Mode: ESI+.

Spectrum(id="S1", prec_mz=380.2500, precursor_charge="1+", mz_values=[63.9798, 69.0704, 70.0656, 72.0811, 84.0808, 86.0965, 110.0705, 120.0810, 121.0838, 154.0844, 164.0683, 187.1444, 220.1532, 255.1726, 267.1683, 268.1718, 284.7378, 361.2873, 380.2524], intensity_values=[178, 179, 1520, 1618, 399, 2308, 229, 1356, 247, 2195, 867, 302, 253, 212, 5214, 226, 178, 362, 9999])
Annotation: Ion C18H35N3NaO4+, likely [M+Na]+ of C18H35N3O4; structure open. (p = 0.91). RT 3.2 min.
Fragment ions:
380.2524 = precursor
267.1683 = C12H24N2NaO3+
187.1444 = C9H19N2O2+
164.0683 = C7H11NNaO2+
154.0844 = C6H13NNaO2+
120.0810 = C8H10N+
86.0965 = C5H12N+
84.0808 = C5H10N+
72.0811 = C4H10N+
70.0656 = C4H8N+

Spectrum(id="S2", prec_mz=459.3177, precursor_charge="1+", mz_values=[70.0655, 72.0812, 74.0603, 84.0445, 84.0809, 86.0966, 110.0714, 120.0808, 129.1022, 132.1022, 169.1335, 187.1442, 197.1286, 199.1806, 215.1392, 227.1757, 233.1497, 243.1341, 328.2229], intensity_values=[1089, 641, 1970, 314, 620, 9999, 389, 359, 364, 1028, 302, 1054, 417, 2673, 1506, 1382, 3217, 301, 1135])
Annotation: Ion C22H43N4O6+, likely [M+H]+ of C22H42N4O6; structure open. (p = 0.99). RT 3.2 min.
Fragment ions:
328.2229 = C16H30N3O4+
233.1497 = C10H21N2O4+
227.1757 = C12H23N2O2+
215.1392 = C10H19N2O3+
199.1806 = C11H23N2O+
197.1286 = C10H17N2O2+
187.1442 = C9H19N2O2+
132.1022 = C6H14NO2+
86.0966 = C5H12N+
84.0809 = C5H10N+
74.0603 = C3H8NO+
72.0812 = C4H10N+
70.0655 = C4H8N+

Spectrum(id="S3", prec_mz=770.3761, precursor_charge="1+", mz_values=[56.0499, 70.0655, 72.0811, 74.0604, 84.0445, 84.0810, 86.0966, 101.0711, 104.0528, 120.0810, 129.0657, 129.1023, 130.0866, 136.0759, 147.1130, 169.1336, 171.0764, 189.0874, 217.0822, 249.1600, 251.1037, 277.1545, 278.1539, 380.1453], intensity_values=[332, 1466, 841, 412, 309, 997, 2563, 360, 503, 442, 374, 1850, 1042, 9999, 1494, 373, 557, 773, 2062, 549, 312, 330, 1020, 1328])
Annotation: The ion is C34H56N7O11S+. Class: Polypeptides. (p = 0.91). RT 3.2 min.
Fragment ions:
249.1600 = C14H21N2O2+
217.0822 = C8H13N2O5+
189.0874 = C7H13N2O4+
171.0764 = C7H11N2O3+
147.1130 = C6H15N2O2+
136.0759 = C8H10NO+
130.0866 = C6H12NO2+
120.0810 = C8H10N+
104.0528 = C4H10NS+
86.0966 = C5H12N+
84.0810 = C5H10N+
74.0604 = C3H8NO+
72.0811 = C4H10N+
70.0655 = C4H8N+

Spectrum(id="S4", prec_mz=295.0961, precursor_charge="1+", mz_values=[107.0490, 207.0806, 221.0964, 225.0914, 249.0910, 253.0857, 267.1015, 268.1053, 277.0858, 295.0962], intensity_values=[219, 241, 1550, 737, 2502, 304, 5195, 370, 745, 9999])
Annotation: The ion is C18H15O4+. (p = 1.00). RT 3.3 min.
Fragment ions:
295.0962 = precursor
277.0858 = C18H13O3+
267.1015 = C17H15O3+
253.0857 = C16H13O3+
249.0910 = C17H13O2+
225.0914 = C15H13O2+
221.0964 = C16H13O+
207.0806 = C15H11O+
107.0490 = C7H7O+

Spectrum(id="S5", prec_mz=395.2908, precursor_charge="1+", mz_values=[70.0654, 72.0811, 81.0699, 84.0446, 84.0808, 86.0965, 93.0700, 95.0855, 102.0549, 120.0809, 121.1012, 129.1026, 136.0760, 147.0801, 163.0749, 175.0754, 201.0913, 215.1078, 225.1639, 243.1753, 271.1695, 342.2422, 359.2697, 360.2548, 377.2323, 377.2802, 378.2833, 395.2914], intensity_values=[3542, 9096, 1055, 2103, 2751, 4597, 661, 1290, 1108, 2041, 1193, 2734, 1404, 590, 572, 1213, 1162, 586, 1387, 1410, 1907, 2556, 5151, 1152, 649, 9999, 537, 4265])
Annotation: Ion C22H39N2O4+, likely [M+H]+ of C22H38N2O4; structure open. (p = 0.91). RT 3.3 min.
Fragment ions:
395.2914 = precursor
377.2802 = C22H37N2O3+
360.2548 = C22H34NO3+
359.2697 = C22H35N2O2+
342.2422 = C22H32NO2+
215.1078 = C14H15O2+
201.0913 = C13H13O2+
175.0754 = C11H11O2+
163.0749 = C10H11O2+
147.0801 = C10H11O+
136.0760 = C8H10NO+
121.1012 = C9H13+
120.0809 = C8H10N+
102.0549 = C4H8NO2+
95.0855 = C7H11+
93.0700 = C7H9+
86.0965 = C5H12N+
84.0808 = C5H10N+
84.0446 = C4H6NO+
81.0699 = C6H9+
72.0811 = C4H10N+
70.0654 = C4H8N+

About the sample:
Sample origin: Mus musculus
Instrument: Q Exactive
Study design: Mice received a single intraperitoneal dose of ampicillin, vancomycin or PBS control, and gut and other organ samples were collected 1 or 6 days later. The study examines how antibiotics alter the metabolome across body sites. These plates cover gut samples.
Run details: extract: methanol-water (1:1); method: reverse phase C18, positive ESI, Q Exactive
Title: ABX 3D Mouse Plates 1-16
Keywords: 3DMouse
